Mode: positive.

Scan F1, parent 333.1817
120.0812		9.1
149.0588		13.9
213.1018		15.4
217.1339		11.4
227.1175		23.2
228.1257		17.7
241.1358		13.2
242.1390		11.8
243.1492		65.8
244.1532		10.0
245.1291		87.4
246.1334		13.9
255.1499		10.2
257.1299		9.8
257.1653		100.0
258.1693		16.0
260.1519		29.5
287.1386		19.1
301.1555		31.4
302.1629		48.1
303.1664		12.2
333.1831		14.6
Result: C18H25N2O4+; most likely C18H24N2O4 as [M+H]+. No structure assigned. Estimated probability 0.91. Retention 254 s.
Peaks:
- 333.1831: precursor
- 302.1629: C17H22N2O3+•
- 301.1555: C17H21N2O3+ loss of CH4O
- 287.1386: C16H19N2O3+ loss of C2H6O
- 260.1519: C15H20N2O2+•
- 257.1653: C16H21N2O+ loss of C2H4O3
- 255.1499: C16H19N2O+ loss of C2H6O3
- 245.1291: C14H17N2O2+ loss of C4H8O2
- 243.1492: C15H19N2O+ loss of C3H6O3
- 242.1390: C12H20NO4+ loss of C6H5N
- 228.1257: C14H16N2O+•
- 227.1175: C14H15N2O+
- 217.1339: C13H17N2O+
- 213.1018: C13H13N2O+
- 149.0588: C9H9O2+
- 120.0812: C8H10N+

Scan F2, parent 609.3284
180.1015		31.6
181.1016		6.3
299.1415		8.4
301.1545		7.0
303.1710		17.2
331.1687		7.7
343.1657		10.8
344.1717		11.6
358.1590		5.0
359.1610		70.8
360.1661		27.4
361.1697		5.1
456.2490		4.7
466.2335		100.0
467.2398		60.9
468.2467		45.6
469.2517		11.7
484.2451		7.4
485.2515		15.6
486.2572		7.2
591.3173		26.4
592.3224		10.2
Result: C33H45N4O7+; most likely C33H44N4O7 as [M+H]+. No structure assigned. Estimated probability 0.99. Retention 237 s.
Peaks:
- 591.3173: C33H43N4O6+ loss of H2O
- 484.2451: C26H34N3O6+
- 468.2467: C26H34N3O5+
- 467.2398: C26H33N3O5+•
- 466.2335: C26H32N3O5+
- 456.2490: C25H34N3O5+
- 359.1610: C19H23N2O5+
- 358.1590: C15H24N3O7+
- 344.1717: C16H26NO7+
- 343.1657: C19H23N2O4+
- 331.1687: C23H23O2+
- 303.1710: C17H23N2O3+
- 301.1545: C17H21N2O3+
- 181.1016: C14H13+
- 180.1015: C10H14NO2+

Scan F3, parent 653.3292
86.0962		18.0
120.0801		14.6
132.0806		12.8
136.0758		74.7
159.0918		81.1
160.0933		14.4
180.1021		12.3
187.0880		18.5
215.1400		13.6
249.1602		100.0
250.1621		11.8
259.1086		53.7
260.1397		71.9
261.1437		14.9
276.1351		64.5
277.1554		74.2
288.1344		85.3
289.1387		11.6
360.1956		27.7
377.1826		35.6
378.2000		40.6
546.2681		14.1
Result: C33H45N6O8+; most likely C33H44N6O8 as [M+H]+. No structure assigned. Estimated probability 0.97. Retention 217 s.
Ranked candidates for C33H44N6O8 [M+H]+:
- CCC(C)C(NC(=O)C(N)Cc1ccc(O)cc1)C(=O)NC(C(=O)NC(Cc1c[nH]c2ccccc12)C(=O)NC(C)C(=O)O)C(C)O (in silico), p=7%
- CC(C)CC(NC(=O)C(N)Cc1ccc(O)cc1)C(=O)NC(C(=O)NC(Cc1c[nH]c2ccccc12)C(=O)NC(C)C(=O)O)C(C)O (in silico), p=6%
- other, p=87%
Peaks:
- 377.1826: C18H25N4O5+
- 360.1956: C24H26NO2+
- 288.1344: C15H18N3O3+
- 277.1554: C15H21N2O3+
- 260.1397: C14H18N3O2+
- 259.1086: C14H15N2O3+
- 249.1602: C14H21N2O2+
- 180.1021: C10H14NO2+
- 159.0918: C10H11N2+
- 136.0758: C8H10NO+
- 132.0806: C9H10N+
- 120.0801: C8H10N+
- 86.0962: C5H12N+

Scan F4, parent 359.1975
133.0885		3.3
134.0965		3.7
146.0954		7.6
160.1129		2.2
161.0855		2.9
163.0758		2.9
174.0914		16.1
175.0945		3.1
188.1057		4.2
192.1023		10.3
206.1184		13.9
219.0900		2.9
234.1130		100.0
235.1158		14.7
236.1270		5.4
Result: Ion formula C20H27N2O4+; adduct and structure open. Estimated probability 0.94. Retention 255 s.
Peaks:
- 236.1270: C13H18NO3+
- 234.1130: C13H16NO3+
- 206.1184: C12H16NO2+
- 192.1023: C11H14NO2+
- 174.0914: C11H12NO+
- 146.0954: C10H12N+

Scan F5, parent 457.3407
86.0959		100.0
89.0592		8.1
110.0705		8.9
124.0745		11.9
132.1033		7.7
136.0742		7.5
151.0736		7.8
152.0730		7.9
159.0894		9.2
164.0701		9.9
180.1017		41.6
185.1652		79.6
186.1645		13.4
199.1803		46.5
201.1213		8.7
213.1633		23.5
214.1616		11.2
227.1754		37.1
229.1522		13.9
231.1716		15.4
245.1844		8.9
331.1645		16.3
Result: C23H45N4O5+; most likely C23H44N4O5 as [M+H]+. No structure assigned. Estimated probability 0.93. Retention 227 s.
Peaks:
- 231.1716: C14H21N3+•
- 227.1754: C12H23N2O2+
- 213.1633: C16H21+
- 199.1803: C11H23N2O+
- 185.1652: C10H21N2O+
- 180.1017: C10H14NO2+
- 164.0701: C9H10NO2+
- 124.0745: C5H8N4+•
- 110.0705: C5H8N3+
- 86.0959: C5H12N+

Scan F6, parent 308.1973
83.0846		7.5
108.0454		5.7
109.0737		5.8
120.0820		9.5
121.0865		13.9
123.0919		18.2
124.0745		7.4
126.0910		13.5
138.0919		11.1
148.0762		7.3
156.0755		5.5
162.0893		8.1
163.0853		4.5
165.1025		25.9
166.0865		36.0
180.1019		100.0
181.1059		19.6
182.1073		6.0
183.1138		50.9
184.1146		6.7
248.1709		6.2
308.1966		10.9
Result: C16H26N3O3+; most likely C16H25N3O3 as [M+H]+. No structure assigned. Estimated probability 0.96. Retention 252 s.
Peaks:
- 308.1966: precursor
- 180.1019: C10H14NO2+
- 166.0865: C9H12NO2+
- 165.1025: C9H13N2O+
- 148.0762: C9H10NO+
- 138.0919: C8H12NO+
- 126.0910: C7H12NO+
- 123.0919: C7H11N2+
- 121.0865: C5H13O3+
- 83.0846: C6H11+

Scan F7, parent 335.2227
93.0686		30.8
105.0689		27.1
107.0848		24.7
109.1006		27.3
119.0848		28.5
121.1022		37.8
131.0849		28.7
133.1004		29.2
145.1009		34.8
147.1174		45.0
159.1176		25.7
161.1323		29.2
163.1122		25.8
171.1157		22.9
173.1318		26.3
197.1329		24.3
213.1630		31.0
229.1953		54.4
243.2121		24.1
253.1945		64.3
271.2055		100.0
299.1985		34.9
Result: C20H31O4+; most likely C20H30O4 as [M+H]+. No structure assigned. Estimated probability 0.77. Retention 264 s.
Ranked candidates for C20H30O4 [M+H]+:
- C=CC1(C)CC(O)C2(CCC3C(C)(C(=O)O)CCCC3(C)C2=O)C1, p=16%
- other, p=84%
Peaks:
- 271.2055: C19H27O+ loss of CH2O2 + H2O
- 253.1945: C19H25+ loss of CH6O4
- 229.1953: C17H25+
- 213.1630: C16H21+
- 173.1318: C13H17+
- 163.1122: C11H15O+
- 161.1323: C12H17+
- 159.1176: C12H15+
- 147.1174: C11H15+
- 145.1009: C11H13+
- 133.1004: C10H13+
- 131.0849: C10H11+
- 119.0848: C9H11+
- 109.1006: C8H13+
- 107.0848: C8H11+
- 105.0689: C8H9+

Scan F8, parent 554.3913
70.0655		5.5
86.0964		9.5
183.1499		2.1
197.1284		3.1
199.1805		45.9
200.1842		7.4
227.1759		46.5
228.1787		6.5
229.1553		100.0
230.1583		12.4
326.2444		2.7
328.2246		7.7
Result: C28H52N5O6+; most likely C28H51N5O6 as [M+H]+. No structure assigned. Class: Polypeptides. Estimated probability 0.98. Retention 233 s.
Peaks:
- 229.1553: C11H21N2O3+
- 227.1759: C12H23N2O2+
- 199.1805: C11H23N2O+
- 86.0964: C5H12N+
- 70.0655: C4H8N+

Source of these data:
Organism: Homo sapiens
Mass spectrometer: maXis
Preparation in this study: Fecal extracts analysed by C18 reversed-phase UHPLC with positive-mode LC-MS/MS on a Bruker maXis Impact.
Sample: time: baseline; treatment: baseline before ketone supplementation; method: C18 RP-UHPLC, positive mode, Bruker maXis Impact; material: feces
Dataset: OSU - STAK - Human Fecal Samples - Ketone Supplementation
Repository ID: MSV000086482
